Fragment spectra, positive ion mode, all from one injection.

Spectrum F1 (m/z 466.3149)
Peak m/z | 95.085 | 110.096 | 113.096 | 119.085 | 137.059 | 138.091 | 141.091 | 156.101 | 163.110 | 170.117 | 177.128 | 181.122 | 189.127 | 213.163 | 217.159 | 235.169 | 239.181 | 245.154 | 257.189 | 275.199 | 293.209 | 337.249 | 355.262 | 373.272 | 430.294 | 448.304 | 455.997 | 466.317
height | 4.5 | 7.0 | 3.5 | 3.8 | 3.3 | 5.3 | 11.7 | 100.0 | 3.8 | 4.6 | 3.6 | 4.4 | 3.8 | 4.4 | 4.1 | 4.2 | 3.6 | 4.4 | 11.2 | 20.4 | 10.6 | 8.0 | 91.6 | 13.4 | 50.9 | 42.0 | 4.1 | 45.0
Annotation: Composition C26H44NO6+; not identified further. Estimated probability 1.00. It comes off at 407 s.
Peak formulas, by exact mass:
- m/z 466.317 C26H44NO6+ (precursor)
- m/z 448.304 C26H42NO5+
- m/z 430.294 C26H40NO4+
- m/z 373.272 C24H37O3+
- m/z 355.262 C24H35O2+
- m/z 275.199 C18H27O2+
- m/z 257.189 C18H25O+
- m/z 235.169 C15H23O2+
- m/z 217.159 C15H21O+
- m/z 213.163 C16H21+
- m/z 181.122 C11H17O2+
- m/z 170.117 C9H16NO2+
- m/z 156.101 C8H14NO2+
- m/z 141.091 C8H13O2+
- m/z 138.091 C8H12NO+
- m/z 110.096 C7H12N+
- m/z 95.085 C7H11+

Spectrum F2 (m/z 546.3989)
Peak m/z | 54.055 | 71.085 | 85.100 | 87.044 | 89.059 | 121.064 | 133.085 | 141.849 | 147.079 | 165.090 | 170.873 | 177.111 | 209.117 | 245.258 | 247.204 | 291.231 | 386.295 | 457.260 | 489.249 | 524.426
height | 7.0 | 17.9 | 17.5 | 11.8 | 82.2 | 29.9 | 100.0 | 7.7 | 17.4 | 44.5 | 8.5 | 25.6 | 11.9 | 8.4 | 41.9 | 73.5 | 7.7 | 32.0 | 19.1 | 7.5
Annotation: C29H56NO8+; most likely C29H52O8 as [M+NH4]+. No structure assigned. Class: Phenol ethers. Estimated probability 0.96. It comes off at 595 s.
Peak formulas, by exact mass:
- m/z 291.231 C19H31O2+
- m/z 247.204 C17H27O+
- m/z 209.117 C12H17O3+
- m/z 165.090 C10H13O2+
- m/z 147.079 C10H11O+
- m/z 121.064 C8H9O+
- m/z 87.044 C4H7O2+
- m/z 85.100 C6H13+
- m/z 71.085 C5H11+
Possible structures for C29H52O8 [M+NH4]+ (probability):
- CCCCCCCCCc1ccc(OCCOCCOCCOCCOCCOCCOCCO)cc1: 0.49
- CCCCCCC(C)(C)c1ccc(OCCOCCOCCOCCOCCOCCOCCO)cc1: 0.06
- CCC(C)CCC(CC)c1ccc(OCCOCCOCCOCCOCCOCCOCCO)cc1: 0.05
- CC(C)CCCCCCc1ccc(OCCOCCOCCOCCOCCOCCOCCO)cc1: 0.03
- none of these: 0.37

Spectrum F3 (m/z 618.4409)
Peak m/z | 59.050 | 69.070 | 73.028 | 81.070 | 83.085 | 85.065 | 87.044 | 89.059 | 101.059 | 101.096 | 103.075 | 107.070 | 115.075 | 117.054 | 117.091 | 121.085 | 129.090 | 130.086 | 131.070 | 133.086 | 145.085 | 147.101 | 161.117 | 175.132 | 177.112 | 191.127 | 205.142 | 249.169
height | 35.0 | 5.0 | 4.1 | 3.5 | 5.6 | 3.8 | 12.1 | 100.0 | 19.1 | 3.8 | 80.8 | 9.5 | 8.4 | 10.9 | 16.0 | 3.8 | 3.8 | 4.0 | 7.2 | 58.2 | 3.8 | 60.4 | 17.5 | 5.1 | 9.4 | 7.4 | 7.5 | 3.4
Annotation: C29H64NO12+; most likely C29H60O12 as [M+NH4]+. No structure assigned. Estimated probability 0.94. It comes off at 406 s.
Peak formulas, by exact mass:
- m/z 205.142 C10H21O4+
- m/z 191.127 C9H19O4+
- m/z 177.112 C8H17O4+
- m/z 175.132 C9H19O3+
- m/z 161.117 C8H17O3+
- m/z 147.101 C7H15O3+
- m/z 133.086 C6H13O3+
- m/z 131.070 C6H11O3+
- m/z 117.091 C6H13O2+
- m/z 117.054 C5H9O3+
- m/z 115.075 C6H11O2+
- m/z 107.070 C4H11O3+
- m/z 103.075 C5H11O2+
- m/z 101.059 C5H9O2+
- m/z 89.059 C4H9O2+
- m/z 87.044 C4H7O2+
- m/z 83.085 C6H11+
- m/z 73.028 C3H5O2+
- m/z 69.070 C5H9+
- m/z 59.050 C3H7O+

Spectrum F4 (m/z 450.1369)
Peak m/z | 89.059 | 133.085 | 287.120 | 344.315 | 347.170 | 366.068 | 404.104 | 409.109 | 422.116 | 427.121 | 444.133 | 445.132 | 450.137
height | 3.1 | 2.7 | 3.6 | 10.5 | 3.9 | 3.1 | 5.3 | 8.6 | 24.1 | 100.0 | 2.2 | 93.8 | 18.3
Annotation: Unassigned. It comes off at 497 s.

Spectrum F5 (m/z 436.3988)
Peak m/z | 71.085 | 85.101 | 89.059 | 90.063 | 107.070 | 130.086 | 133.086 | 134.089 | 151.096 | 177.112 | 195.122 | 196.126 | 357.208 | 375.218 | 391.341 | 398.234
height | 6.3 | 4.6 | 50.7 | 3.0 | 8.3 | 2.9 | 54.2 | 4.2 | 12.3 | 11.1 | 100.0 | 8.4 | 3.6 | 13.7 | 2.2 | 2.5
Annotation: C24H54NO5+; most likely C24H50O5 as [M+NH4]+. No structure assigned. Estimated probability 0.94. It comes off at 686 s.
Peak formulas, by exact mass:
- m/z 195.122 C8H19O5+
- m/z 151.096 C6H15O4+
- m/z 107.070 C4H11O3+
- m/z 85.101 C6H13+
- m/z 71.085 C5H11+
Possible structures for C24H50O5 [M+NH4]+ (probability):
- 2-[2-[2-(2-hexadecoxyethoxy)ethoxy]ethoxy]ethanol, CCCCCCCCCCCCCCCCOCCOCCOCCOCCO: 0.51
- none of these: 0.49

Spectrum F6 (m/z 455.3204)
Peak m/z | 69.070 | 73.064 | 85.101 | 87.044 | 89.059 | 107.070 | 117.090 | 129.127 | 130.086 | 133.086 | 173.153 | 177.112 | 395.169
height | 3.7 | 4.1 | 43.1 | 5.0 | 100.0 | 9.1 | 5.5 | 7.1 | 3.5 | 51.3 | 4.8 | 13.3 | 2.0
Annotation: Composition C22H47O9+; not identified further. Class: Organooxygen compounds. Estimated probability 0.99. It comes off at 443 s.
Peak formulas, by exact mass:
- m/z 177.112 C8H17O4+
- m/z 173.153 C10H21O2+
- m/z 133.086 C6H13O3+
- m/z 129.127 C8H17O+
- m/z 117.090 C6H13O2+
- m/z 107.070 C4H11O3+
- m/z 89.059 C4H9O2+
- m/z 87.044 C4H7O2+
- m/z 85.101 C6H13+
- m/z 73.064 C4H9O+

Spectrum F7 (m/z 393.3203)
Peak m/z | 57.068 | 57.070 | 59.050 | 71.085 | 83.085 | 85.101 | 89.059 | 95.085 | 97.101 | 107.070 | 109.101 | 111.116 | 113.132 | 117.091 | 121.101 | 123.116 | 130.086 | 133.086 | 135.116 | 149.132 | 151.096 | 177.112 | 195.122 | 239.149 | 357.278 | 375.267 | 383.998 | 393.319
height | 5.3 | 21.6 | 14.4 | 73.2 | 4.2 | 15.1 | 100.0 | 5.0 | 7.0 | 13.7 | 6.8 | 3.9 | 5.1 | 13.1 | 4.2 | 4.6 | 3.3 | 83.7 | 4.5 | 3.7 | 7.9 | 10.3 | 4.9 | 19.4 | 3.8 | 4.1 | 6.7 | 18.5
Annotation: C21H45O6+; most likely C21H44O6 as [M+H]+. No structure assigned. Class: Organooxygen compounds. Estimated probability 0.97. It comes off at 586 s.
Peak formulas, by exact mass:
- m/z 393.319 C21H45O6+ (precursor)
- m/z 239.149 C10H23O6+
- m/z 195.122 C8H19O5+
- m/z 151.096 C6H15O4+
- m/z 135.116 C10H15+
- m/z 123.116 C9H15+
- m/z 121.101 C9H13+
- m/z 117.091 C6H13O2+
- m/z 113.132 C8H17+
- m/z 109.101 C8H13+
- m/z 107.070 C4H11O3+
- m/z 97.101 C7H13+
- m/z 95.085 C7H11+
- m/z 85.101 C6H13+
- m/z 83.085 C6H11+
- m/z 71.085 C5H11+
- m/z 59.050 C3H7O+
- m/z 57.070 C4H9+
Possible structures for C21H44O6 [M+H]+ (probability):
- 2-[2-[2-[2-(2-undecoxyethoxy)ethoxy]ethoxy]ethoxy]ethanol, CCCCCCCCCCCOCCOCCOCCOCCOCCO: 0.43
- CCCCCCCC(C)CCOCCOCCOCCOCCOCCO: 0.03
- CCCCCCC(C)CCCOCCOCCOCCOCCOCCO: 0.03
- none of these: 0.51

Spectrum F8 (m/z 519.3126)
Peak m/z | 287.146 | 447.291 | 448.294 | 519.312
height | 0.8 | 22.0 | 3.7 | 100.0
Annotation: C24H48NaO10+; most likely C24H48O10 as [M+Na]+. No structure assigned. Class: Carboxylic acids and derivatives. Estimated probability 0.97. It comes off at 432 s.
Peak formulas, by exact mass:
- m/z 519.312 C24H48NaO10+ (precursor)
- m/z 447.291 C21H44NaO8+
Possible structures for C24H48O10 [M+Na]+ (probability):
- CCCCCCCOCCOCCOCCOCCOCCOCCOCCOCCC(=O)O: 0.39
- CC(O)COC(C)COC(C)COC(C)COC(C)COC(C)COC(C)COCCC(=O)O: 0.06
- none of these: 0.55

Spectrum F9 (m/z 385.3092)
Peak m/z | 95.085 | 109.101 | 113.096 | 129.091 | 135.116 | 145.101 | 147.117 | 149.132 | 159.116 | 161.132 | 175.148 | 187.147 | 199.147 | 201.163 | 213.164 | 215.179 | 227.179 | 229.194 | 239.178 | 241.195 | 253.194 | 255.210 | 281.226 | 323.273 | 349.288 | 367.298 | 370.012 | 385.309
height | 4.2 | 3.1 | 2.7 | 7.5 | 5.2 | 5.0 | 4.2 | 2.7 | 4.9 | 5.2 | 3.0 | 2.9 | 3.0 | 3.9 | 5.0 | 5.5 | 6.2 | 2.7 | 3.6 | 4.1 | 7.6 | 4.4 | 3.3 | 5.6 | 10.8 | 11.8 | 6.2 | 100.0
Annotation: Composition C26H41O2+; not identified further. Class: Steroids and steroid derivatives. Estimated probability 0.99. It comes off at 450 s.
Peak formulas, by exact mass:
- m/z 385.309 C26H41O2+ (precursor)
- m/z 367.298 C26H39O+
- m/z 349.288 C26H37+
- m/z 323.273 C24H35+
- m/z 281.226 C21H29+
- m/z 255.210 C19H27+
- m/z 253.194 C19H25+
- m/z 241.195 C18H25+
- m/z 239.178 C18H23+
- m/z 229.194 C17H25+
- m/z 227.179 C17H23+
- m/z 215.179 C16H23+
- m/z 213.164 C16H21+
- m/z 201.163 C15H21+
- m/z 199.147 C15H19+
- m/z 187.147 C14H19+
- m/z 175.148 C13H19+
- m/z 161.132 C12H17+
- m/z 159.116 C12H15+
- m/z 149.132 C11H17+
- m/z 147.117 C11H15+
- m/z 145.101 C11H13+
- m/z 135.116 C10H15+
- m/z 129.091 C7H13O2+
- m/z 113.096 C7H13O+
- m/z 109.101 C8H13+
- m/z 95.085 C7H11+

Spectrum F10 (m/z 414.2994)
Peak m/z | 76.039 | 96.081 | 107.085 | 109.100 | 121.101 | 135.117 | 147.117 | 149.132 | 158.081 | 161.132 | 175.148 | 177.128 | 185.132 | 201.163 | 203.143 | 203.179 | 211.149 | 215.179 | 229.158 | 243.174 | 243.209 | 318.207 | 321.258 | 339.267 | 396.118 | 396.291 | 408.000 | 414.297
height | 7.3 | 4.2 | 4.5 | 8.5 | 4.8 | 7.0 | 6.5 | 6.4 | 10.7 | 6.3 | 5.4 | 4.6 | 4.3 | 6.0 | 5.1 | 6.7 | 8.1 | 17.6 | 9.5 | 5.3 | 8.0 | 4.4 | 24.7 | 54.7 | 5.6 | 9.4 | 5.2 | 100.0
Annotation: Composition C26H40NO3+; not identified further. Class: Steroids and steroid derivatives. Estimated probability 1.00. It comes off at 481 s.
Peak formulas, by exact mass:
- m/z 414.297 C26H40NO3+ (precursor)
- m/z 339.267 C24H35O+
- m/z 321.258 C24H33+
- m/z 243.209 C18H27+
- m/z 243.174 C17H23O+
- m/z 229.158 C16H21O+
- m/z 215.179 C16H23+
- m/z 203.179 C15H23+
- m/z 203.143 C14H19O+
- m/z 201.163 C15H21+
- m/z 185.132 C14H17+
- m/z 175.148 C13H19+
- m/z 161.132 C12H17+
- m/z 158.081 C7H12NO3+
- m/z 149.132 C11H17+
- m/z 147.117 C11H15+
- m/z 135.117 C10H15+
- m/z 121.101 C9H13+
- m/z 109.100 C8H13+
- m/z 107.085 C8H11+
- m/z 96.081 C6H10N+
- m/z 76.039 C2H6NO2+

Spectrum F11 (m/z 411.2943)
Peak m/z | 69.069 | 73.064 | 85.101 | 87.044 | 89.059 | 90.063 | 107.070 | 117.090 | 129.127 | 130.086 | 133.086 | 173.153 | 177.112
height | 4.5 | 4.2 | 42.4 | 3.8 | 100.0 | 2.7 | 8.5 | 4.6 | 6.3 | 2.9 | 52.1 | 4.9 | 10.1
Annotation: C20H43O8+; most likely C20H42O8 as [M+H]+. No structure assigned. Class: Organooxygen compounds. Estimated probability 0.98. It comes off at 438 s.
Peak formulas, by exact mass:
- m/z 177.112 C8H17O4+
- m/z 173.153 C10H21O2+
- m/z 133.086 C6H13O3+
- m/z 129.127 C8H17O+
- m/z 117.090 C6H13O2+
- m/z 107.070 C4H11O3+
- m/z 89.059 C4H9O2+
- m/z 85.101 C6H13+
- m/z 73.064 C4H9O+
- m/z 69.069 C5H9+
Possible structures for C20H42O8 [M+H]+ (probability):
- CCCCCCOCCOCCOCCOCCOCCOCCOCCO: 0.39
- CCC(C)CCOCCOCCOCCOCCOCCOCCOCCO: 0.06
- none of these: 0.55

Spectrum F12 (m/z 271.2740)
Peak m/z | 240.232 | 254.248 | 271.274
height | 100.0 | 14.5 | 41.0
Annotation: C16H35N2O+; most likely C16H34N2O as [M+H]+. No structure assigned. Estimated probability 1.00. It comes off at 486 s.
Peak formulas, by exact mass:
- m/z 271.274 C16H35N2O+ (precursor)
- m/z 254.248 C16H32NO+
- m/z 240.232 C15H30NO+
Possible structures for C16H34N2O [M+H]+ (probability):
- N-[3-(methylamino)propyl]dodecanamide, CCCCCCCCCCCC(=O)NCCCNC: 0.52
- none of these: 0.48

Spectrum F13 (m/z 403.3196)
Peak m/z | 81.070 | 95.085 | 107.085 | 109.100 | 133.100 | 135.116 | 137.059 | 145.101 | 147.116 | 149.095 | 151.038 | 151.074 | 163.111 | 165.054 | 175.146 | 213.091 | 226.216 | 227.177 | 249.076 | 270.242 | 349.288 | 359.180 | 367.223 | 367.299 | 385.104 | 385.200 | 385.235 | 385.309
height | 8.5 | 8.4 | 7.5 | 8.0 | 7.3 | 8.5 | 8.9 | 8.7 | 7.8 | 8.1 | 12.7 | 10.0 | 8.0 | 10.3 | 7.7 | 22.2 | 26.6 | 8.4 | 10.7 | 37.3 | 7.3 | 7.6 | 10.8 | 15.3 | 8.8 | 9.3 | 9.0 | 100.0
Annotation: Composition C26H43O3+; not identified further. Estimated probability 0.99. It comes off at 451 s.
Peak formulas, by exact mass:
- m/z 385.309 C26H41O2+
- m/z 367.299 C26H39O+
- m/z 349.288 C26H37+
- m/z 165.054 C9H9O3+
- m/z 163.111 C11H15O+
- m/z 151.074 C9H11O2+
- m/z 151.038 C8H7O3+
- m/z 149.095 C10H13O+
- m/z 147.116 C11H15+
- m/z 145.101 C11H13+
- m/z 137.059 C8H9O2+
- m/z 135.116 C10H15+
- m/z 133.100 C10H13+
- m/z 109.100 C8H13+
- m/z 107.085 C8H11+
- m/z 95.085 C7H11+
- m/z 81.070 C6H9+
Possible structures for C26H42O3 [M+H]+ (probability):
- CC(CCCC(C)(C)O)C1CCC2C(=CC=C3CC(O)CCC3=O)CCCC21C: 0.31
- C=C1C(=CC=C2CCCC3(C)C2CCC3C(C)CCC(C)(C)O)CC(O)CC1O: 0.11
- none of these: 0.58

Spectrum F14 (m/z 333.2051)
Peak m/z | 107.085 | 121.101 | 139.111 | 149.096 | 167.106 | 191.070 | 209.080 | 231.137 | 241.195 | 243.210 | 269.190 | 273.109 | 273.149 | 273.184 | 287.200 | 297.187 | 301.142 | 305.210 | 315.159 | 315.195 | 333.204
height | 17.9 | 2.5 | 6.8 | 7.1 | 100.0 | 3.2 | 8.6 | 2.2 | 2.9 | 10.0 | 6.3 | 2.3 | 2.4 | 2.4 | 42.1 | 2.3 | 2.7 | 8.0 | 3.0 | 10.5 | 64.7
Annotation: C20H28O4, [M+H]+: 9-hydroxy-7-(2-hydroxypropan-2-yl)-1,4a-dimethyl-2,3,4,9,10,10a-hexahydrophenanthrene-1-carboxylic acid or an isomer (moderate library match). CC(C)(O)c1ccc2c(c1)C(O)CC1C(C)(C(=O)O)CCCC21C. Class: Prenol lipids. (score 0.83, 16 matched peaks). It comes off at 458 s.
Peak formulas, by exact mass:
- m/z 333.204 C20H29O4+ (precursor)
- m/z 315.195 C20H27O3+
- m/z 287.200 C19H27O2+
- m/z 269.190 C19H25O+
- m/z 243.210 C18H27+
- m/z 241.195 C18H25+
- m/z 231.137 C15H19O2+
- m/z 167.106 C10H15O2+
- m/z 149.096 C10H13O+
- m/z 139.111 C9H15O+
- m/z 121.101 C9H13+
- m/z 107.085 C8H11+

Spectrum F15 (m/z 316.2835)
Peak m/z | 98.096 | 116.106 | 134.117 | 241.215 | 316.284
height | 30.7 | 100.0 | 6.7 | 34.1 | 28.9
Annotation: C18H38NO3+; most likely C18H37NO3 as [M+H]+. No structure assigned. Class: Fatty Acyls. Estimated probability 0.99. It comes off at 522 s.
Peak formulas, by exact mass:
- m/z 316.284 C18H38NO3+ (precursor)
- m/z 241.215 C15H29O2+
- m/z 134.117 C6H16NO2+
- m/z 116.106 C6H14NO+
- m/z 98.096 C6H12N+
Possible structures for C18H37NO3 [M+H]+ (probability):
- N,N-bis(2-hydroxypropyl)dodecanamide, CCCCCCCCCCCC(=O)N(CC(C)O)CC(C)O: 0.24
- none of these: 0.76

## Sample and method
Source given for the study: environmental samples
MS platform: LTQ Orbitrap Elite
Sample metadata: material: sea spray aerosol on filter
Title: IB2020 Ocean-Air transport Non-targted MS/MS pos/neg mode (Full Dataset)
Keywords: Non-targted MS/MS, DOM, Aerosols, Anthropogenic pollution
